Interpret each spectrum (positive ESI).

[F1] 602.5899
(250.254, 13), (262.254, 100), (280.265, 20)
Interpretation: Main product ions: 280.265 C18H34NO+, 262.254 C18H32N+, 250.254 C17H32N+. Ion formula C40H76NO2+; adduct and structure open. Likely class: Fatty Acyls. It comes off at 23.9 min.

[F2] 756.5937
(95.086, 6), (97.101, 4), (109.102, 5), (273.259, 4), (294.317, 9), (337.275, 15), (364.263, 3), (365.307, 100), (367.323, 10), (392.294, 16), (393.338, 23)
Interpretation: Fragments: 393.338 C25H45O3+, 392.294 C20H43NO4P+, 365.307 C23H41O3+. Ion formula C43H83NO7P+; adduct and structure open. Likely class: Glycerophospholipids. It comes off at 23.5 min.

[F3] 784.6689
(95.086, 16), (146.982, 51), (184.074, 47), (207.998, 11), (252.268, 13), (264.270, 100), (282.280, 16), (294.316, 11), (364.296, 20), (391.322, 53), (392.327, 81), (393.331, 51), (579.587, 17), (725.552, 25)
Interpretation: Fragment formulas: 391.322 C25H43O3+, 282.280 C18H36NO+, 264.270 C18H34N+, 95.086 C7H11+. hexosylceramide; HexCer 18:1;O2/22:0; C46H89NO8; [M+H]+. Double-bond positions are not determined. It comes off at 23.7 min.

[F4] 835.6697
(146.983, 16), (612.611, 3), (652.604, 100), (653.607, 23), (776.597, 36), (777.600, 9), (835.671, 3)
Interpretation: Assigned ions: 776.597 C44H84NNaO6P+, 146.983 C2H5NaO4P+. Ion C47H93N2NaO6P+, likely [M+Na]+ of C47H93N2O6P; structure open. Likely class: Sphingolipids. It comes off at 23.3 min.

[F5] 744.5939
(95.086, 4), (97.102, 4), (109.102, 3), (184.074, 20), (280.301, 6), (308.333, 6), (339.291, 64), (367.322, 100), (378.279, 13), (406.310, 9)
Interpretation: Fragments: 406.310 C21H45NO4P+, 378.279 C19H41NO4P+, 367.322 C23H43O3+, 339.291 C21H39O3+, 280.301 C19H38N+, 184.074 C5H15NO4P+. Ion C42H83NO7P+, likely [M+H]+ of C42H82NO7P; structure open. Likely class: Glycerophospholipids. It comes off at 23.5 min.

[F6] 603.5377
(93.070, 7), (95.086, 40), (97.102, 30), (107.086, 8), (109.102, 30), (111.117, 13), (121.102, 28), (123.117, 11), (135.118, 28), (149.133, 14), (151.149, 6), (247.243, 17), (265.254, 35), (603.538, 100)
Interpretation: Peaks explained: 265.254 C18H33O+, 109.102 C8H13+, 97.102 C7H13+, 95.086 C7H11+. Ion formula C39H71O4+; adduct and structure open. Likely class: Glycerolipids. It comes off at 23.5 min.

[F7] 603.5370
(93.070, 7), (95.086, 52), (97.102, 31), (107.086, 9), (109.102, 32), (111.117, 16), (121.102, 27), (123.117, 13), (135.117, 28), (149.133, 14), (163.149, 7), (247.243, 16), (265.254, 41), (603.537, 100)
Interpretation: Main product ions: 265.254 C18H33O+, 135.117 C10H15+, 121.102 C9H13+, 109.102 C8H13+, 97.102 C7H13+, 95.086 C7H11+. Ion C39H71O4+, likely [M+H-H2O]+ of C39H72O5; structure open. Likely class: Glycerolipids. It comes off at 25.9 min.

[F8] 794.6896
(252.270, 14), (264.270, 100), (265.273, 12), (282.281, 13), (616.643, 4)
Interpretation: Peaks explained: 282.281 C18H36NO+, 264.270 C18H34N+, 252.270 C17H34N+. Ion C48H92NO7+, likely [M+H-H2O]+ of C48H93NO8; structure open. Likely class: Sphingolipids. It comes off at 24.6 min.

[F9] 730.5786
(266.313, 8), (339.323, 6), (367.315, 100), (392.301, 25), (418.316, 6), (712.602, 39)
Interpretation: Ion formula C41H81NO7P+; adduct and structure open. Likely class: Glycerophospholipids. It comes off at 23.0 min.

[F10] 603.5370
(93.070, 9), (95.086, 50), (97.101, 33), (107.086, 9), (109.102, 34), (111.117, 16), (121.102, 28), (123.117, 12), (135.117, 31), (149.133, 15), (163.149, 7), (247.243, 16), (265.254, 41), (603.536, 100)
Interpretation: Fragments: 265.254 C18H33O+, 95.086 C7H11+. Ion formula C39H71O4+; adduct and structure open. Likely class: Glycerolipids. It comes off at 25.6 min.

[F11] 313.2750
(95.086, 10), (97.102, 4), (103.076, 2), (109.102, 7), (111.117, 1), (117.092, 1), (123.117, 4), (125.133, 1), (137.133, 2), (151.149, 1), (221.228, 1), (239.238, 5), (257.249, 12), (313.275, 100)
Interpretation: Fragment formulas: 257.249 C16H33O2+, 95.086 C7H11+. Ion formula C19H37O3+; adduct and structure open. Likely class: Glycerolipids. It comes off at 25.3 min.

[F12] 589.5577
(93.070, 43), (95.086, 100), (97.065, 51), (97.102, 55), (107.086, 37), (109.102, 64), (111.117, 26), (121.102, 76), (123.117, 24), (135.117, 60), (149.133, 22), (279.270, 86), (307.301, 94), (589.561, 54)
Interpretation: Fragments: 307.301 C21H39O+, 279.270 C19H35O+, 95.086 C7H11+. Ion formula C39H73O3+; adduct and structure open. It comes off at 23.1 min.

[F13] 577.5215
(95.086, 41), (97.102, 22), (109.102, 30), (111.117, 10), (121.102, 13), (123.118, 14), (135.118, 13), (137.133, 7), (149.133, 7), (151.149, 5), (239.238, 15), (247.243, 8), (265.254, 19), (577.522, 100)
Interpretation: Fragments: 109.102 C8H13+, 95.086 C7H11+. Ion formula C37H69O4+; adduct and structure open. Likely class: Glycerolipids. It comes off at 23.4 min.

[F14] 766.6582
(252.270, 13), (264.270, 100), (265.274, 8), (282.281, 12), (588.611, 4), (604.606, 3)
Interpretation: Fragments: 588.611 C40H78NO+, 282.281 C18H36NO+, 264.270 C18H34N+, 252.270 C17H34N+. Ion C46H88NO7+, likely [M+H-H2O]+ of C46H89NO8; structure open. Likely class: Sphingolipids. It comes off at 23.7 min.

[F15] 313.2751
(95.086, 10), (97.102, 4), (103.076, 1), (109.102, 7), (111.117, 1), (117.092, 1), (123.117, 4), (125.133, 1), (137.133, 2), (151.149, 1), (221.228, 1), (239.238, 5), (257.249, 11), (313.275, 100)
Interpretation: Peaks explained: 257.249 C16H33O2+, 109.102 C8H13+, 95.086 C7H11+. Ion formula C19H37O3+; adduct and structure open. Likely class: Glycerolipids. It comes off at 23.5 min.

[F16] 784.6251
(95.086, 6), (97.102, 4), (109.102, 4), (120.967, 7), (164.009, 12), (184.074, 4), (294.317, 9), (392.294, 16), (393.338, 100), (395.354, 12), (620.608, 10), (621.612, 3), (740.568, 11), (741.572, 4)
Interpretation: Ion C45H87NO7P+, likely [M+H]+ of C45H86NO7P; structure open. Likely class: Glycerophospholipids. It comes off at 24.3 min.

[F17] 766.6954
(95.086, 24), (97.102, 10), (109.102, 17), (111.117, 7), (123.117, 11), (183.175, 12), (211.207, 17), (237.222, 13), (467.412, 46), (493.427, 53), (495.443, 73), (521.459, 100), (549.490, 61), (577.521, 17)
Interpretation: Assigned ions: 521.459 C33H61O4+, 495.443 C31H59O4+. [M+NH4]+ of TG 44:1, C47H88O6 (rule-based lipid annotation). It comes off at 26.7 min.

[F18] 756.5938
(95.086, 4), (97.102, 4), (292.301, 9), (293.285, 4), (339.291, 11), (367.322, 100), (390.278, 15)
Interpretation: Assigned ions: 390.278 C20H41NO4P+, 367.322 C23H43O3+, 339.291 C21H39O3+, 292.301 C20H38N+. Ion formula C43H83NO7P+; adduct and structure open. Likely class: Glycerophospholipids. It comes off at 23.1 min.

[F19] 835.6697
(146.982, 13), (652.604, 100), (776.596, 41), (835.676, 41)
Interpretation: Lipid SM 42:2;O2 (C47H93N2O6P, [M+Na]+); chains and positions are not fixed. It comes off at 23.6 min.

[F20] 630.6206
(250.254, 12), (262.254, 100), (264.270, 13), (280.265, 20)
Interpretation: Assigned ions: 280.265 C18H34NO+, 264.270 C18H34N+, 262.254 C18H32N+, 250.254 C17H32N+. Ion formula C42H80NO2+; adduct and structure open. Likely class: Fatty Acyls. It comes off at 24.7 min.

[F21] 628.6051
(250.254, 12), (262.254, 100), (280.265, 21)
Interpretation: Main product ions: 280.265 C18H34NO+, 262.254 C18H32N+, 250.254 C17H32N+. Ion formula C42H78NO2+; adduct and structure open. It comes off at 23.8 min.

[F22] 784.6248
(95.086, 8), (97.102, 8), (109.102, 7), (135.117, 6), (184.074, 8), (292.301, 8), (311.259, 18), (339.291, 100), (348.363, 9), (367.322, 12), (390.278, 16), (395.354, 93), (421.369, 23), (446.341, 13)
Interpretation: Fragment formulas: 421.369 C27H49O3+, 395.354 C25H47O3+, 339.291 C21H39O3+. Lipid PE O-40:3 (C45H86NO7P, [M+H]+); chains and positions are not fixed. It comes off at 24.1 min.

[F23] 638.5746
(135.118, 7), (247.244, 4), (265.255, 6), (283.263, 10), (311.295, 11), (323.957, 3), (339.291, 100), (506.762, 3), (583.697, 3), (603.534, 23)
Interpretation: Peaks explained: 339.291 C21H39O3+, 311.295 C20H39O2+. Head-group and chain ions give diacylglycerol: DG 18:1_18:1, C39H72O5, [M+NH4]+. Chain lengths come from the fragments; sn-positions and double-bond positions are open. It comes off at 23.5 min.

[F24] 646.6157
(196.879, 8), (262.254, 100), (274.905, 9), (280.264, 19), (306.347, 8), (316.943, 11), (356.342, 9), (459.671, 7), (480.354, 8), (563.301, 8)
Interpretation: Ion C42H80NO3+, likely [M+H]+ of C42H79NO3; structure open. It comes off at 23.8 min.

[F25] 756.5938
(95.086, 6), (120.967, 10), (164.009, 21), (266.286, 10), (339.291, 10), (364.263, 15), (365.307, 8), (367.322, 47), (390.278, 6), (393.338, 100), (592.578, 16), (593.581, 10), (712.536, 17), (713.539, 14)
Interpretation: Main product ions: 393.338 C25H45O3+, 367.322 C23H43O3+. Ion formula C43H83NO7P+; adduct and structure open. Likely class: Glycerophospholipids. It comes off at 23.3 min.

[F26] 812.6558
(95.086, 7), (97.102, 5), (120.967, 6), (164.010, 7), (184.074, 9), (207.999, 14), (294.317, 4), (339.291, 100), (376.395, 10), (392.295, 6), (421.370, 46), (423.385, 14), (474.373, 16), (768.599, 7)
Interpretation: Main product ions: 474.373 C26H53NO4P+, 423.385 C27H51O3+, 421.370 C27H49O3+, 376.395 C26H50N+, 339.291 C21H39O3+, 184.074 C5H15NO4P+. Ion C47H91NO7P+, likely [M+H]+ of C47H90NO7P; structure open. Likely class: Glycerophospholipids. It comes off at 25.0 min.

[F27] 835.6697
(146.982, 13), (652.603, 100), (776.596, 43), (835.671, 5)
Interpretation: Assigned ions: 776.596 C44H84NNaO6P+, 652.603 C42H79NNaO2+, 146.982 C2H5NaO4P+. Lipid SM 42:2;O2 (C47H93N2O6P, [M+Na]+); chains and positions are not fixed. It comes off at 23.5 min.

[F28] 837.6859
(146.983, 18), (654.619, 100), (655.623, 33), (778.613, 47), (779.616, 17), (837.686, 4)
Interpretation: Ion C47H95N2NaO6P+, likely [M+Na]+ of C47H95N2O6P; structure open. Likely class: Sphingolipids. It comes off at 24.4 min.

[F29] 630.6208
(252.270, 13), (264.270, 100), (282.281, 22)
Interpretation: Peaks explained: 282.281 C18H36NO+, 264.270 C18H34N+, 252.270 C17H34N+. Ion C42H80NO2+, likely [M+H-H2O]+ of C42H81NO3; structure open. Likely class: Sphingolipids. It comes off at 24.6 min.

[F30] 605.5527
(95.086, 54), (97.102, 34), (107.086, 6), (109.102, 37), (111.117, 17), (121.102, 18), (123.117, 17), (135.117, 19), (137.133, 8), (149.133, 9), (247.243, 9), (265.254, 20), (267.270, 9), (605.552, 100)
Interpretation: Fragment formulas: 109.102 C8H13+, 95.086 C7H11+. Ion C39H73O4+, likely [M+H-H2O]+ of C39H74O5; structure open. Likely class: Glycerolipids. It comes off at 24.4 min.

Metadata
Species: Homo sapiens
Instrument: LTQ Orbitrap Velos
Study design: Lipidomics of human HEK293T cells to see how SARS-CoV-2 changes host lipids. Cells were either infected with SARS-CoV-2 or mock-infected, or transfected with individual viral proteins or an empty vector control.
Material: cells
Strain: HEK293T
Treatment: viral protein orf10 plasmid
Time: 48 h
Data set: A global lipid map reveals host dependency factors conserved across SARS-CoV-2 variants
